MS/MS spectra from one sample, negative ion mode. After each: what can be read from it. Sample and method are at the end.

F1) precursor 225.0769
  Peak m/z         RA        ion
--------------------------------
  109.0294          4
  137.0244         24 C7H5O3- (C4H8O2 lost)
  165.0193         95 C8H5O4- (C3H8O lost)
  180.0428        100 C9H8O4-•
  181.0467          4
  195.0299         35 C9H7O5- (C2H6 lost)
  195.0662         89 C10H11O4- (CH2O lost)
  196.0698          4
  210.0533         46 C10H10O5-•
  225.0765         44 C11H13O5- precursor
Likely formula C11H14O5 ([M-H]-, ion C11H13O5-). Class: Organooxygen compounds. CE 27.5.
Chance of each structure for C11H14O5 [M-H]-: COc1cc(C(=O)CCO)cc(OC)c1O (0.16); COc1cc(C(=O)CCO)cc(CO)c1O (0.03); 3-hydroxy-1-(2-hydroxy-4,5-dimethoxyphenyl)propan-1-one, COc1cc(O)c(C(=O)CCO)cc1OC (0.03); other (0.78)

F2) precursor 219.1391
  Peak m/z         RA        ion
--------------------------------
   61.9883         12
   83.0503         13   C5H7O-
   93.0710          7    C7H9-
   95.0504          6   C6H7O-
  121.0660          6 C8H9O- (C6H10O lost)
  123.0816          7 C8H11O- (C6H8O lost)
  135.0453          5 C8H7O2- (C6H12 lost)
  149.0974          5 C10H13O- (C4H6O lost)
  175.1491         14 C13H19- (CO2 lost)
  219.1393        100 C14H19O2- precursor
Composition C14H19O2-; not identified further. CE 27.5.

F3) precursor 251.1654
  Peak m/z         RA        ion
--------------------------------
   57.0346         20   C3H5O-
   59.0139          7  C2H3O2-
   69.0347          2   C4H5O-
  179.1437          3 C12H19O- (C3H4O2 lost)
  191.1443         35 C13H19O- (C2H4O2 lost)
  205.1599          2 C14H21O- (CH2O2 lost)
  207.1754         11 C14H23O- (CO2 lost)
  221.1547          2 C14H21O2- (CH2O lost)
  233.1548         23 C15H21O2- (H2O lost)
  251.1655        100 C15H23O3- precursor
Composition C15H23O3-; not identified further. CE 27.5.

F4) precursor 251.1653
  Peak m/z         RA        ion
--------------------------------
   60.9931          1    CHO3-
   69.8875          2
   85.0659          3   C5H9O-
  137.0971          2  C9H13O-
  203.1439          9 C14H19O- (CH4O2 lost)
  205.1595         22 C14H21O- (CH2O2 lost)
  206.1631          2
  207.1753          9 C14H23O- (CO2 lost)
  233.1541          3
  251.1652        100 C15H23O3- precursor
Composition C15H23O3-; not identified further. CE 27.5.

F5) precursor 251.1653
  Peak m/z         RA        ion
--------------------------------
   95.0503         12   C6H7O-
  123.0818          2
  189.1650          2 C14H21- (CH2O3 lost)
  205.1594          2
  207.1753         56 C14H23O- (CO2 lost)
  208.1783          4
  251.1652        100 C15H23O3- precursor
Composition C15H23O3-; not identified further. CE 27.5.

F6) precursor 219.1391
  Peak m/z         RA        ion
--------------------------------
   59.0139          7  C2H3O2-
   61.9884          3
   83.0503          2   C5H7O-
  161.0606          3 C10H9O2- (C4H10 lost)
  163.1132          2 C11H15O- (C3H4O lost)
  175.1490          4 C13H19- (CO2 lost)
  176.0846          4 C11H12O2-•
  201.1283          2 C14H17O- (H2O lost)
  204.1156          3 C13H16O2-•
  219.1393        100 C14H19O2- precursor
Composition C14H19O2-; not identified further. CE 27.5.

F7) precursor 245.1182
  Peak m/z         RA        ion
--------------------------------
  107.0503         43   C7H7O-
  121.0659          9   C8H9O-
  133.0660         12   C9H9O-
  147.0816         15 C10H11O- (C5H6O2 lost)
  171.0815          6 C12H11O- (C3H6O2 lost)
  185.0972          8 C13H13O- (C2H4O2 lost)
  201.1285         81 C14H17O- (CO2 lost)
  202.1321          6
  227.1078         30 C15H15O2- (H2O lost)
  245.1183        100 C15H17O3- precursor
Composition C15H17O3-; not identified further. CE 27.5.

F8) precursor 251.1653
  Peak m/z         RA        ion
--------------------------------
   57.0345          4   C3H5O-
   59.0138          3  C2H3O2-
   69.0344          2   C4H5O-
   71.0139          3  C3H3O2-
   71.0502         12   C4H7O-
  125.0973          2  C8H13O-
  137.0973          2  C9H13O-
  207.1755          7 C14H23O- (CO2 lost)
  223.1331          2
  251.1654        100 C15H23O3- precursor
Composition C15H23O3-; not identified further. CE 27.5.

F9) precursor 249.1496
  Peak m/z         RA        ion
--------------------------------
   71.0140          1  C3H3O2-
   83.0503          5   C5H7O-
   97.0659          2   C6H9O-
  113.0608         11  C6H9O2-
  121.0660          1   C8H9O-
  123.0816          2  C8H11O-
  137.0970          3  C9H13O-
  187.1485          1
  205.1597          5 C14H21O- (CO2 lost)
  249.1496        100 C15H21O3- precursor
Composition C15H21O3-; not identified further. CE 27.5.

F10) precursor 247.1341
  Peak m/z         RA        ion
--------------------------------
   83.0503         69   C5H7O-
   97.0660         16   C6H9O-
  133.1024         16  C10H13-
  147.0815          8 C10H11O-
  163.1129          8 C11H15O- (C4H4O2 lost)
  185.1335         21 C14H17- (CH2O3 lost)
  201.1294          7 C14H17O- (CH2O2 lost)
  203.1442        100 C14H19O- (CO2 lost)
  229.1236         11 C15H17O2- (H2O lost)
  247.1341         58 C15H19O3- precursor
Composition C15H19O3-; not identified further. Class: Prenol lipids. CE 27.5.

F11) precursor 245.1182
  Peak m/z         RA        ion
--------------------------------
   57.0345          3
   69.0346          7   C4H5O-
   83.0503        100   C5H7O-
  119.0867         37   C9H11-
  141.0713          6   C11H9-
  163.0761          4 C10H11O2- (C5H6O lost)
  183.1184          5 C14H15- (CH2O3 lost)
  201.1285         57 C14H17O- (CO2 lost)
  202.1321          3
  245.1183         31 C15H17O3- precursor
Composition C15H17O3-; not identified further. CE 27.5.

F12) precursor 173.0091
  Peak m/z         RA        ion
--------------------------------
   57.0345          5   C3H5O-
   67.0189          9   C4H3O-
   68.9982          3
   71.0138          6  C3H3O2-
   83.0139          4 C4H3O2- (C2H2O4 lost)
   85.0295         24 C4H5O2- (C2O4 lost)
  111.0089        100 C5H3O3- (CH2O3 lost)
  111.0452          3
  128.0718          4
  129.0194          6 C5H5O4- (CO2 lost)
Composition C6H5O6-; not identified further. CE 27.5.

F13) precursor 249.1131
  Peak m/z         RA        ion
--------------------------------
  205.1233        100 C13H17O2- (CO2 lost)
  206.1267          7
  249.1132         18 C14H17O4- precursor
Likely formula C14H18O4 ([M-H]-, ion C14H17O4-). CE 27.5.
Chance of each structure for C14H18O4 [M-H]-: Trolox, Cc1c(C)c2c(c(C)c1O)CCC(C)(C(=O)O)O2 (0.16); other (0.84)

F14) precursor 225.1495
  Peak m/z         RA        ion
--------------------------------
   59.0138         78  C2H3O2-
   61.9883         23
   71.0138         11  C3H3O2-
   93.0346          8   C6H5O-
  137.0973         10 C9H13O- (C4H8O2 lost)
  153.1286         30 C10H17O- (C3H4O2 lost)
  178.8341          7
  181.1597         15 C12H21O- (CO2 lost)
  195.0302          5
  225.1496        100 C13H21O3- precursor
Composition C13H21O3-; not identified further. CE 27.5.

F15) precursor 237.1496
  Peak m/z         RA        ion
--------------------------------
   57.0344          4   C3H5O-
   59.0138        100  C2H3O2-
   61.9883          6
   96.9601          5
  139.1128          9 C9H15O- (C5H6O2 lost)
  175.1487          5 C13H19- (CH2O3 lost)
  179.1075          4 C11H15O2- (C3H6O lost)
  193.1596          9 C13H21O- (CO2 lost)
  237.1494         52 C14H21O3- precursor
Composition C14H21O3-; not identified further. CE 27.5.

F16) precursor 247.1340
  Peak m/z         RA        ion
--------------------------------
   69.0345          7   C4H5O-
   83.0501          1   C5H7O-
   95.0504          1   C6H7O-
   97.0659          8   C6H9O-
  187.1125          1 C13H15O- (C2H4O2 lost)
  203.1442          7 C14H19O- (CO2 lost)
  229.1234          1 C15H17O2- (H2O lost)
  247.1338        100 C15H19O3- precursor
Composition C15H19O3-; not identified further. Class: Prenol lipids. CE 27.5.

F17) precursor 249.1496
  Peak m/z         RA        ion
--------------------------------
  109.0658          1
  113.0612          1
  135.0814          1  C9H11O-
  137.0967          1
  147.0815          1 C10H11O-
  187.1127          7 C13H15O- (C2H6O2 lost)
  189.1283          1 C13H17O- (C2H4O2 lost)
  203.1441         15 C14H19O- (CH2O2 lost)
  205.1598          2 C14H21O- (CO2 lost)
  249.1496        100 C15H21O3- precursor
Composition C15H21O3-; not identified further. Class: Prenol lipids. CE 27.5.

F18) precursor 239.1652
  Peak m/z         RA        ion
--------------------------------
   57.0345         23   C3H5O-
   59.0137          4  C2H3O2-
   61.9882          2
  101.0608          2  C5H9O2-
  169.1229          1 C10H17O2- (C4H6O lost)
  179.0557          3
  195.1755          4 C13H23O- (CO2 lost)
  221.1544          3 C14H21O2- (H2O lost)
  223.0282          2
  239.1651        100 C14H23O3- precursor
Composition C14H23O3-; not identified further. CE 27.5.

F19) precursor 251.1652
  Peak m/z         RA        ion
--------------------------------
   57.0345         57   C3H5O-
  125.0970          4  C8H13O-
  163.1128          3 C11H15O- (C4H8O2 lost)
  191.1447          2 C13H19O- (C2H4O2 lost)
  205.1599          3 C14H21O- (CH2O2 lost)
  207.1754         53 C14H23O- (CO2 lost)
  208.1786          3
  221.1550         11 C14H21O2- (CH2O lost)
  233.1545          8 C15H21O2- (H2O lost)
  251.1652        100 C15H23O3- precursor
Composition C15H23O3-; not identified further. CE 27.5.

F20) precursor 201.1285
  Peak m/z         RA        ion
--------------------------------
   81.0346          4   C5H5O-
  107.0503         32 C7H7O- (C7H10 lost)
  133.0659         11 C9H9O- (C5H8 lost)
  171.0816          5 C12H11O- (C2H6 lost)
  183.1176          3 C14H15- (H2O lost)
  185.0972          9 C13H13O- (CH4 lost)
  186.1048          3
  197.0970          4
  199.1129         10
  201.1285        100 C14H17O- precursor
Likely formula C14H18O ([M-H]-, ion C14H17O-). CE 27.5.

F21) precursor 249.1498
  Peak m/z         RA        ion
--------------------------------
   57.0346          2   C3H5O-
   83.0505          1   C5H7O-
  135.1184          2  C10H15-
  137.0976          1  C9H13O-
  187.1125          1 C13H15O- (C2H6O2 lost)
  189.1284          1 C13H17O- (C2H4O2 lost)
  203.1448          1 C14H19O- (CH2O2 lost)
  205.1240          1 C13H17O2- (C2H4O lost)
  205.1596          2 C14H21O- (CO2 lost)
  249.1497        100 C15H21O3- precursor
Composition C15H21O3-; not identified further. CE 27.5.

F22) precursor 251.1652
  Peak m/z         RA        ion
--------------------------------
   59.0138          5  C2H3O2-
   71.0502          4   C4H7O-
   85.0659          2   C5H9O-
  191.1444          3 C13H19O- (C2H4O2 lost)
  203.1440          2 C14H19O- (CH4O2 lost)
  205.1605          4 C14H21O- (CH2O2 lost)
  207.1755         15 C14H23O- (CO2 lost)
  221.1548          2 C14H21O2- (CH2O lost)
  233.1557          3 C15H21O2- (H2O lost)
  251.1653        100 C15H23O3- precursor
Composition C15H23O3-; not identified further. CE 27.5.

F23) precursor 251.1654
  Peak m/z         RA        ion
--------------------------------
   59.0137          1  C2H3O2-
   71.0139          1  C3H3O2-
   83.0503          1   C5H7O-
  193.1233          1 C12H17O2- (C3H6O lost)
  205.1595          1 C14H21O- (CH2O2 lost)
  207.1388          1 C13H19O2- (C2H4O lost)
  207.1760          1 C14H23O- (CO2 lost)
  215.1436          1
  233.1548          2 C15H21O2- (H2O lost)
  251.1654        100 C15H23O3- precursor
Composition C15H23O3-; not identified further. CE 27.5.

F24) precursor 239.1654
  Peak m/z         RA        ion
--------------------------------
   59.0138          7  C2H3O2-
   61.9883          3
   73.0294          3  C3H5O2-
   85.0659          9   C5H9O-
  151.1130          3 C10H15O- (C4H8O2 lost)
  179.0561          5
  193.1597          3 C13H21O- (CH2O2 lost)
  195.1753          6 C13H23O- (CO2 lost)
  223.0285          3
  239.1652        100 C14H23O3- precursor
Composition C14H23O3-; not identified further. CE 27.5.

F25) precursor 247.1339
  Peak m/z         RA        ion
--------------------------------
   57.0345          2   C3H5O-
   69.0346         32   C4H5O-
   69.9043          2
   83.0503          2   C5H7O-
   97.0659         32   C6H9O-
  135.0816          2  C9H11O-
  185.1335          6 C14H17- (CH2O3 lost)
  203.1441         16 C14H19O- (CO2 lost)
  229.1229          3
  247.1338        100 C15H19O3- precursor
Composition C15H19O3-; not identified further. Class: Prenol lipids. CE 27.5.

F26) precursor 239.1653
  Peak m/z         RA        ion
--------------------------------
   59.0138        100  C2H3O2-
   61.9883          3
  179.0561          8
  195.1389          5 C12H19O2- (C2H4O lost)
  223.0280          4
  239.1652         29 C14H23O3- precursor
Composition C14H23O3-; not identified further. CE 27.5.

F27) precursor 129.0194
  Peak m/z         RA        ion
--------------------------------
   57.0345         36 C3H5O- (C2O3 lost)
   67.0189         39 C4H3O- (CH2O3 lost)
   68.9984          5 C3HO2- (C2H4O2 lost)
   70.8893         10
   71.0136         10 C3H3O2- (C2H2O2 lost)
   85.0295        100 C4H5O2- (CO2 lost)
   88.0404         14
  101.0244          5 C4H5O3- (CO lost)
  129.0193         13 C5H5O4- precursor
Composition C5H5O4-; not identified further. CE 27.5.

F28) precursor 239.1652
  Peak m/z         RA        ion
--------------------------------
   59.0138        100  C2H3O2-
  239.1652         24 C14H23O3- precursor
Composition C14H23O3-; not identified further. CE 27.5.

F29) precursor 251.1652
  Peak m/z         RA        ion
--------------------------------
   57.0343          3   C3H5O-
   59.0138          2  C2H3O2-
   69.0346          2   C4H5O-
   71.0138          2  C3H3O2-
   71.0502         20   C4H7O-
  137.0973          2  C9H13O-
  139.1132          1  C9H15O-
  205.1594          2 C14H21O- (CH2O2 lost)
  207.1754          6 C14H23O- (CO2 lost)
  251.1654        100 C15H23O3- precursor
Composition C15H23O3-; not identified further. CE 27.5.

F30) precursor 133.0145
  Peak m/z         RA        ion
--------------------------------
   69.9177          3
   71.0139         77 C3H3O2- (CH2O3 lost)
   72.9931         21 C2HO3- (C2H4O2 lost)
   89.0245          8 C3H5O3- (CO2 lost)
  115.0038        100 C4H3O4- (H2O lost)
  116.0073          4
  133.0144         22 C4H5O5- precursor
Composition C4H5O5-; not identified further. Class: Hydroxy acids and derivatives. CE 27.5.

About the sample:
Organism listed for the study: Laurus nobilis
Acquired on: Q Exactive
Study: Reference metabolome of Laurus nobilis, several tissues, redundant spectra removed
